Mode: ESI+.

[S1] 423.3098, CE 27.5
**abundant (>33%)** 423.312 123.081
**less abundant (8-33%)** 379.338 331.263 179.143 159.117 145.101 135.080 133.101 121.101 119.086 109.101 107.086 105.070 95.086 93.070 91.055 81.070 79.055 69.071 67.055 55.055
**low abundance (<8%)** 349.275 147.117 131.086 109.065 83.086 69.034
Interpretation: Likely formula C25H42O5 ([M+H]+, ion C25H43O5+). Confidence 0.79.
Annotated peaks: 55.055: C4H7+ | 67.055: C5H7+ | 69.034: C4H5O+ | 69.071: C5H9+ | 79.055: C6H7+ | 81.070: C6H9+ | 83.086: C6H11+ | 91.055: C7H7+ | 93.070: C7H9+ | 95.086: C7H11+ | 105.070: C8H9+ | 107.086: C8H11+ | 109.065: C7H9O+ | 109.101: C8H13+ | 119.086: C9H11+ | 121.101: C9H13+ | 123.081: C8H11O+ | 131.086: C10H11+ | 133.101: C10H13+ | 135.080: C9H11O+ | 145.101: C11H13+ | 147.117: C11H15+ | 159.117: C12H15+ | 179.143: C12H19O+ | 331.263: C22H35O2+ (C3H8O3 lost) | 349.275: C22H37O3+ (C3H6O2 lost) | 423.312: C25H43O5+ precursor
Candidates for C25H42O5 [M+H]+, with the chance of each: 0.16 CCCCCc1oc(C=CCCCCCCCCC(=O)OCC(O)CO)c(C)c1C (in silico) | 0.84 something else

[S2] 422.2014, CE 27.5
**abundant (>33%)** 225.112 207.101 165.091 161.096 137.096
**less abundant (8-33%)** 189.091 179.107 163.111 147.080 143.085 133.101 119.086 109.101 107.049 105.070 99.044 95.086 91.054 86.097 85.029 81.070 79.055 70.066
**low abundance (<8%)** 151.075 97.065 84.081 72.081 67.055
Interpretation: The ion is C18H32NO10+. Confidence 1.00.
Annotated peaks: 67.055: C5H7+ | 79.055: C6H7+ | 81.070: C6H9+ | 85.029: C4H5O2+ | 91.054: C7H7+ | 95.086: C7H11+ | 97.065: C6H9O+ | 99.044: C5H7O2+ | 105.070: C8H9+ | 107.049: C7H7O+ | 109.101: C8H13+ | 119.086: C9H11+ | 133.101: C10H13+ | 137.096: C9H13O+ | 143.085: C11H11+ | 147.080: C10H11O+ | 151.075: C9H11O2+ | 161.096: C11H13O+ | 163.111: C11H15O+ | 165.091: C10H13O2+ | 179.107: C11H15O2+ | 189.091: C12H13O2+ | 207.101: C12H15O3+ | 225.112: C12H17O4+

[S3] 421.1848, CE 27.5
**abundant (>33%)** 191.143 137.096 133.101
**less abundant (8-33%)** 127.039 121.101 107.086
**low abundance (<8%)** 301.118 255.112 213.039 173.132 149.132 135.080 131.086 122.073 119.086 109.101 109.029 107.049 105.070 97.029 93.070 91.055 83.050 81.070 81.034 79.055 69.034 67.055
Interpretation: The ion is C22H29O8+. Confidence 0.93.
Annotated peaks: 69.034: C4H5O+ | 79.055: C6H7+ | 81.070: C6H9+ | 91.055: C7H7+ | 105.070: C8H9+ | 107.086: C8H11+ | 109.029: C6H5O2+ | 109.101: C8H13+ | 121.101: C9H13+ | 127.039: C6H7O3+ | 133.101: C10H13+ | 135.080: C9H11O+ | 137.096: C9H13O+ | 149.132: C11H17+ | 173.132: C13H17+ | 191.143: C13H19O+

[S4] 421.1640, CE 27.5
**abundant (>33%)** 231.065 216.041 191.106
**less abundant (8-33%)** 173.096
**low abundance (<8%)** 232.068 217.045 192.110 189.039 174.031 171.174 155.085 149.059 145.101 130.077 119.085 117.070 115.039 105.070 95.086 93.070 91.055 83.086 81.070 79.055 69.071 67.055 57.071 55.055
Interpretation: Ion formula probably C25H25O6+. Confidence 0.81.
Annotated peaks: 91.055: C7H7+ | 105.070: C8H9+ | 117.070: C9H9+ | 145.101: C11H13+ | 173.096: C12H13O+ | 191.106: C12H15O2+ | 216.041: C12H8O4+• | 231.065: C13H11O4+

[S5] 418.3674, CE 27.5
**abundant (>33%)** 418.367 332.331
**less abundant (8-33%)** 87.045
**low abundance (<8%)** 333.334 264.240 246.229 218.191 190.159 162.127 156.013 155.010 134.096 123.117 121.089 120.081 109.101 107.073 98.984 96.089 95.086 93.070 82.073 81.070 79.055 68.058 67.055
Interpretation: The ion is C27H48NO2+. Confidence 1.00.
Annotated peaks: 67.055: C5H7+ | 81.070: C6H9+ | 87.045: C4H7O2+ | 107.073: C7H9N+• | 120.081: C8H10N+ | 134.096: C9H12N+ | 332.331: C23H42N+ (C4H6O2 lost) | 418.367: C27H48NO2+ precursor

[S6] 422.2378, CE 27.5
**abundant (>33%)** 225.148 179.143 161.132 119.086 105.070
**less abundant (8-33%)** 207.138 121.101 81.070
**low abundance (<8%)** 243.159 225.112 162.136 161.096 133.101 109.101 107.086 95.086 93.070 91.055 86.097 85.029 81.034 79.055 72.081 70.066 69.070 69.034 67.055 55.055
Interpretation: Likely formula C19H32O9 ([M+NH4]+, ion C19H36NO9+). Confidence 0.96.
Annotated peaks: 81.034: C5H5O+ | 81.070: C6H9+ | 85.029: C4H5O2+ | 91.055: C7H7+ | 93.070: C7H9+ | 95.086: C7H11+ | 105.070: C8H9+ | 107.086: C8H11+ | 119.086: C9H11+ | 121.101: C9H13+ | 133.101: C10H13+ | 161.132: C12H17+ | 179.143: C12H19O+ | 207.138: C13H19O2+ | 225.148: C13H21O3+ | 243.159: C13H23O4+

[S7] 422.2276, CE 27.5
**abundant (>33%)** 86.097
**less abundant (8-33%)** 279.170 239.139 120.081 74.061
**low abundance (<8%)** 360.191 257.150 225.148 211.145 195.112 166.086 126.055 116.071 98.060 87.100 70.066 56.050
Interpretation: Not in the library, but it fragments like 2-[(2R)-2-[(2R)-2-formamido-4-(methylsulfanyl)butanamido]-4-methylpentanamido]-3-phenylpropanoic acid (CSCCC(NC=O)C(=O)NC(CC(C)C)C(=O)NC(Cc1ccccc1)C(=O)O) offset by -15.9772 = +O -S. 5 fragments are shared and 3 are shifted. Formula C21H31N3O6, [M+H]+. The formula is firmer than the structure. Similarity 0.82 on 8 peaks.
Annotated peaks: 56.050: C3H6N+ | 86.097: C5H12N+ | 120.081: C8H10N+ | 166.086: C9H12NO2+ | 211.145: C11H19N2O2+ | 239.139: C12H19N2O3+ | 257.150: C12H21N2O4+ | 279.170: C15H23N2O3+

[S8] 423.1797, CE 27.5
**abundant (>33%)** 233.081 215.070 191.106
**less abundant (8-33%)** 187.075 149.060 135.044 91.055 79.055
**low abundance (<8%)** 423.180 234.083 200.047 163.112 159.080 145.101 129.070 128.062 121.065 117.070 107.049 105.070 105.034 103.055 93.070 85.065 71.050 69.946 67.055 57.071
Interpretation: The ion is C25H27O6+. Confidence 0.95.
Annotated peaks: 57.071: C4H9+ | 79.055: C6H7+ | 85.065: C5H9O+ | 91.055: C7H7+ | 103.055: C8H7+ | 105.070: C8H9+ | 107.049: C7H7O+ | 129.070: C10H9+ | 135.044: C8H7O2+ | 145.101: C11H13+ | 149.060: C9H9O2+ | 159.080: C11H11O+ | 187.075: C12H11O2+ | 191.106: C12H15O2+ | 215.070: C13H11O3+ | 233.081: C13H13O4+ | 423.180: C25H27O6+ precursor

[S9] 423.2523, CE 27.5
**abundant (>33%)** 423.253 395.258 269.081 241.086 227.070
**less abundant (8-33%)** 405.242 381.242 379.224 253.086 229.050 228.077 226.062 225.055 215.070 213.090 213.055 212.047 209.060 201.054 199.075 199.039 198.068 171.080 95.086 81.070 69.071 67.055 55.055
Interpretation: Ion formula probably C27H35O4+. Confidence 0.86.
Annotated peaks: 55.055: C4H7+ | 67.055: C5H7+ | 69.071: C5H9+ | 81.070: C6H9+ | 95.086: C7H11+ | 171.080: C12H11O+ | 198.068: C13H10O2+• | 199.039: C12H7O3+ | 199.075: C13H11O2+ | 201.054: C12H9O3+ | 209.060: C14H9O2+ | 212.047: C13H8O3+• | 213.055: C13H9O3+ | 215.070: C13H11O3+ | 225.055: C14H9O3+ | 226.062: C14H10O3+• | 227.070: C14H11O3+ | 229.050: C13H9O4+ | 241.086: C15H13O3+ | 253.086: C16H13O3+ | 269.081: C16H13O4+ | 381.242: C25H33O3+ (C2H2O lost) | 395.258: C26H35O3+ (CO lost) | 405.242: C27H33O3+ (H2O lost) | 423.253: C27H35O4+ precursor

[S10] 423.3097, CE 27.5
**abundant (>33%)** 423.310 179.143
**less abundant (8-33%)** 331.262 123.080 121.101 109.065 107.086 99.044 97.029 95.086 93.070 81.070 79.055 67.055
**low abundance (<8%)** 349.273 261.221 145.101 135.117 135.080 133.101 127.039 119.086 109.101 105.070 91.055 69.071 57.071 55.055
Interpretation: Likely formula C25H42O5 ([M+H]+, ion C25H43O5+). Confidence 0.81.
Annotated peaks: 55.055: C4H7+ | 57.071: C4H9+ | 67.055: C5H7+ | 69.071: C5H9+ | 79.055: C6H7+ | 81.070: C6H9+ | 91.055: C7H7+ | 93.070: C7H9+ | 95.086: C7H11+ | 97.029: C5H5O2+ | 99.044: C5H7O2+ | 105.070: C8H9+ | 107.086: C8H11+ | 109.065: C7H9O+ | 109.101: C8H13+ | 119.086: C9H11+ | 121.101: C9H13+ | 123.080: C8H11O+ | 127.039: C6H7O3+ | 133.101: C10H13+ | 135.080: C9H11O+ | 135.117: C10H15+ | 145.101: C11H13+ | 179.143: C12H19O+ | 261.221: C18H29O+ | 331.262: C22H35O2+ (C3H8O3 lost) | 349.273: C22H37O3+ (C3H6O2 lost) | 423.310: C25H43O5+ precursor
Candidates for C25H42O5 [M+H]+, with the chance of each: 0.16 CCCCCc1oc(C=CCCCCCCCCC(=O)OCC(O)CO)c(C)c1C (in silico) | 0.84 something else

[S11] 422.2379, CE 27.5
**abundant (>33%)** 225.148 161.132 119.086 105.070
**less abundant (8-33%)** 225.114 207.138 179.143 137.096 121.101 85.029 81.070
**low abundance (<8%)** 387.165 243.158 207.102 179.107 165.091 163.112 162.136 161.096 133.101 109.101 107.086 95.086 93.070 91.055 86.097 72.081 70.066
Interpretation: Likely formula C19H32O9 ([M+NH4]+, ion C19H36NO9+). Confidence 0.95.
Annotated peaks: 81.070: C6H9+ | 85.029: C4H5O2+ | 93.070: C7H9+ | 95.086: C7H11+ | 105.070: C8H9+ | 107.086: C8H11+ | 109.101: C8H13+ | 119.086: C9H11+ | 121.101: C9H13+ | 133.101: C10H13+ | 137.096: C9H13O+ | 161.096: C11H13O+ | 161.132: C12H17+ | 165.091: C10H13O2+ | 179.107: C11H15O2+ | 179.143: C12H19O+ | 207.102: C12H15O3+ | 207.138: C13H19O2+ | 225.148: C13H21O3+

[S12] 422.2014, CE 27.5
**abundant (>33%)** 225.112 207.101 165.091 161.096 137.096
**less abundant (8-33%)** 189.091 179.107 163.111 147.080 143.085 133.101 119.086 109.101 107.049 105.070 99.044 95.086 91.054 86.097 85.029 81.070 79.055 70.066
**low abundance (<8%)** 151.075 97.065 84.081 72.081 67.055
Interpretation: The ion is C18H32NO10+. Confidence 1.00.
Annotated peaks: 67.055: C5H7+ | 79.055: C6H7+ | 81.070: C6H9+ | 85.029: C4H5O2+ | 91.054: C7H7+ | 95.086: C7H11+ | 97.065: C6H9O+ | 99.044: C5H7O2+ | 105.070: C8H9+ | 107.049: C7H7O+ | 109.101: C8H13+ | 119.086: C9H11+ | 133.101: C10H13+ | 137.096: C9H13O+ | 143.085: C11H11+ | 147.080: C10H11O+ | 151.075: C9H11O2+ | 161.096: C11H13O+ | 163.111: C11H15O+ | 165.091: C10H13O2+ | 179.107: C11H15O2+ | 189.091: C12H13O2+ | 207.101: C12H15O3+ | 225.112: C12H17O4+

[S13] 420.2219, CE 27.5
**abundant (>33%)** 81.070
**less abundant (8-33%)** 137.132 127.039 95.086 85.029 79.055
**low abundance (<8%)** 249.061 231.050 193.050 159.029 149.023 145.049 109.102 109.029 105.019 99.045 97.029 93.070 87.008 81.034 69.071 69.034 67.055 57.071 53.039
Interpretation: Likely formula C19H30O9 ([M+NH4]+, ion C19H34NO9+). Confidence 0.98.
Annotated peaks: 69.071: C5H9+ | 79.055: C6H7+ | 81.070: C6H9+ | 85.029: C4H5O2+ | 95.086: C7H11+ | 97.029: C5H5O2+ | 105.019: C3H5O4+ | 127.039: C6H7O3+ | 137.132: C10H17+ | 145.049: C6H9O4+ | 231.050: C9H11O7+
Candidates for C19H30O9 [M+NH4]+, with the chance of each: 0.44 C=CC(C)(CCC=C(C)C)OC1OC(COC(=O)CC(=O)O)C(O)C(O)C1O | 0.33 CC(C)=CCCC(C)=CCOC1OC(COC(=O)CC(=O)O)C(O)C(O)C1O | 0.23 something else

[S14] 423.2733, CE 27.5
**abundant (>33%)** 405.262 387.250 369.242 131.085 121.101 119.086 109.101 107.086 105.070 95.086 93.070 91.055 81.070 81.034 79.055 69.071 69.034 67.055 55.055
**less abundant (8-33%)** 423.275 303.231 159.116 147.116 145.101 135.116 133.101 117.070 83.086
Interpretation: The ion is C24H39O6+. Confidence 0.99.
Annotated peaks: 55.055: C4H7+ | 67.055: C5H7+ | 69.034: C4H5O+ | 69.071: C5H9+ | 79.055: C6H7+ | 81.034: C5H5O+ | 81.070: C6H9+ | 83.086: C6H11+ | 91.055: C7H7+ | 93.070: C7H9+ | 95.086: C7H11+ | 105.070: C8H9+ | 107.086: C8H11+ | 109.101: C8H13+ | 117.070: C9H9+ | 119.086: C9H11+ | 121.101: C9H13+ | 131.085: C10H11+ | 133.101: C10H13+ | 135.116: C10H15+ | 145.101: C11H13+ | 147.116: C11H15+ | 159.116: C12H15+ | 369.242: C24H33O3+ (3 H2O lost) | 423.275: C24H39O6+ precursor

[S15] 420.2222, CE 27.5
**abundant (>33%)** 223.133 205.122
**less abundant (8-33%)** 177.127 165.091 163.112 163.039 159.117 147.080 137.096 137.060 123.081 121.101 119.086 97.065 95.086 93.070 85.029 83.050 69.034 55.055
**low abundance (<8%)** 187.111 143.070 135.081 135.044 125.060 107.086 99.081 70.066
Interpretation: The ion is C19H34NO9+. Confidence 1.00.
Annotated peaks: 55.055: C4H7+ | 69.034: C4H5O+ | 83.050: C5H7O+ | 85.029: C4H5O2+ | 93.070: C7H9+ | 95.086: C7H11+ | 97.065: C6H9O+ | 99.081: C6H11O+ | 107.086: C8H11+ | 119.086: C9H11+ | 121.101: C9H13+ | 123.081: C8H11O+ | 125.060: C7H9O2+ | 135.044: C8H7O2+ | 135.081: C9H11O+ | 137.060: C8H9O2+ | 137.096: C9H13O+ | 143.070: C7H11O3+ | 147.080: C10H11O+ | 159.117: C12H15+ | 163.039: C9H7O3+ | 163.112: C11H15O+ | 165.091: C10H13O2+ | 177.127: C12H17O+ | 187.111: C13H15O+ | 205.122: C13H17O2+ | 223.133: C13H19O3+

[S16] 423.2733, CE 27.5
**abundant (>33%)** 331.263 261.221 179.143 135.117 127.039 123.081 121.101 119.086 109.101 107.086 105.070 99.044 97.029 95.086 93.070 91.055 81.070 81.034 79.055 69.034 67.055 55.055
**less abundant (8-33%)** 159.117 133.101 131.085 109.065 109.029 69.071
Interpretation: The ion is C24H39O6+. Confidence 0.98.
Annotated peaks: 55.055: C4H7+ | 67.055: C5H7+ | 69.034: C4H5O+ | 69.071: C5H9+ | 79.055: C6H7+ | 81.034: C5H5O+ | 81.070: C6H9+ | 91.055: C7H7+ | 93.070: C7H9+ | 95.086: C7H11+ | 97.029: C5H5O2+ | 99.044: C5H7O2+ | 105.070: C8H9+ | 107.086: C8H11+ | 109.029: C6H5O2+ | 109.065: C7H9O+ | 109.101: C8H13+ | 119.086: C9H11+ | 121.101: C9H13+ | 123.081: C8H11O+ | 127.039: C6H7O3+ | 131.085: C10H11+ | 133.101: C10H13+ | 135.117: C10H15+ | 159.117: C12H15+ | 179.143: C12H19O+ | 261.221: C18H29O+ | 331.263: C22H35O2+ (C2H4O4 lost)

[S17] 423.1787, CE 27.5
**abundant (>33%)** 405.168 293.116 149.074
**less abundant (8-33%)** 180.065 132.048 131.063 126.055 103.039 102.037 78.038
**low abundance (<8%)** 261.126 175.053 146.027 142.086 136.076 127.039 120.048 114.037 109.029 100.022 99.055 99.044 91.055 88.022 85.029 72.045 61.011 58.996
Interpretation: Likely formula C17H30N2O8S ([M+H]+, ion C17H31N2O8S+). Confidence 0.97.
Annotated peaks: 61.011: C2H5S+ | 72.045: C3H6NO+ | 78.038: C2H8NS+ | 85.029: C4H5O2+ | 88.022: C3H6NS+ | 91.055: C7H7+ | 100.022: C4H6NS+ | 102.037: C4H8NS+ | 103.039: C4H7O3+ | 120.048: C4H10NOS+ | 126.055: C6H8NO2+ | 127.039: C6H7O3+ | 131.063: C5H11N2S+ | 132.048: C5H10NOS+ | 136.076: C8H10NO+ | 142.086: C7H12NO2+ | 146.027: C5H8NO2S+ | 149.074: C5H13N2OS+ | 180.065: C9H10NO3+ | 261.126: C11H21N2O3S+ | 293.116: C11H21N2O5S+ | 405.168: C17H29N2O7S+ (H2O lost)
Candidates for C17H30N2O8S [M+H]+, with the chance of each: 0.11 CC(C)(CO)C(O)C(=O)NCCC(=O)NCCSC(=O)CC(O)CCC(=O)O | 0.05 CC(O)(CC(=O)O)CC(=O)SCCNC(=O)CCNC(=O)C(O)C(C)(C)CO (in silico) | 0.84 something else

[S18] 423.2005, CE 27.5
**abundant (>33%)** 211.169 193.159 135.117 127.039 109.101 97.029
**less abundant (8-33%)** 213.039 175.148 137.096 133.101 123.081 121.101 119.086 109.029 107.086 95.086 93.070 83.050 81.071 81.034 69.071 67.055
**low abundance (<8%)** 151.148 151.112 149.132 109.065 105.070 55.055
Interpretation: The ion is C22H31O8+. Confidence 0.99.
Annotated peaks: 55.055: C4H7+ | 67.055: C5H7+ | 69.071: C5H9+ | 81.034: C5H5O+ | 81.071: C6H9+ | 83.050: C5H7O+ | 93.070: C7H9+ | 95.086: C7H11+ | 97.029: C5H5O2+ | 105.070: C8H9+ | 107.086: C8H11+ | 109.029: C6H5O2+ | 109.065: C7H9O+ | 109.101: C8H13+ | 119.086: C9H11+ | 121.101: C9H13+ | 123.081: C8H11O+ | 127.039: C6H7O3+ | 133.101: C10H13+ | 135.117: C10H15+ | 137.096: C9H13O+ | 149.132: C11H17+ | 151.112: C10H15O+ | 151.148: C11H19+ | 175.148: C13H19+ | 193.159: C13H21O+ | 211.169: C13H23O2+ | 213.039: C9H9O6+

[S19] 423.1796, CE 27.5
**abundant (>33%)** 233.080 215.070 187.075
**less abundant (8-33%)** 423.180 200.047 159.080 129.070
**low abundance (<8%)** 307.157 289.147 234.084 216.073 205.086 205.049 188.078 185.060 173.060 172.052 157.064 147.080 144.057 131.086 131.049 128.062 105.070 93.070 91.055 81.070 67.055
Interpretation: The ion is C25H27O6+. Confidence 0.95.
Annotated peaks: 129.070: C10H9+ | 159.080: C11H11O+ | 187.075: C12H11O2+ | 200.047: C12H8O3+• | 215.070: C13H11O3+ | 233.080: C13H13O4+ | 423.180: C25H27O6+ precursor

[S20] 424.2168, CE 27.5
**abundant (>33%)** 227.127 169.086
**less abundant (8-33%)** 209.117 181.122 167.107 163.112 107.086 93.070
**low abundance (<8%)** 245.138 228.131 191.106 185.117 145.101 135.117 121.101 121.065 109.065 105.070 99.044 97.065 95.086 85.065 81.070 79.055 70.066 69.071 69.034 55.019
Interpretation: The ion is C18H34NO10+. Confidence 1.00.
Annotated peaks: 55.019: C3H3O+ | 69.071: C5H9+ | 81.070: C6H9+ | 93.070: C7H9+ | 95.086: C7H11+ | 97.065: C6H9O+ | 99.044: C5H7O2+ | 105.070: C8H9+ | 107.086: C8H11+ | 109.065: C7H9O+ | 121.065: C8H9O+ | 121.101: C9H13+ | 145.101: C11H13+ | 163.112: C11H15O+ | 167.107: C10H15O2+ | 169.086: C9H13O3+ | 181.122: C11H17O2+ | 185.117: C10H17O3+ | 191.106: C12H15O2+ | 209.117: C12H17O3+ | 227.127: C12H19O4+

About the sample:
Source given for the study: Coriandrum sativum
Instrument: Q Exactive
Study: Reference metabolome of Coriandrum sativum, several tissues, redundant spectra removed
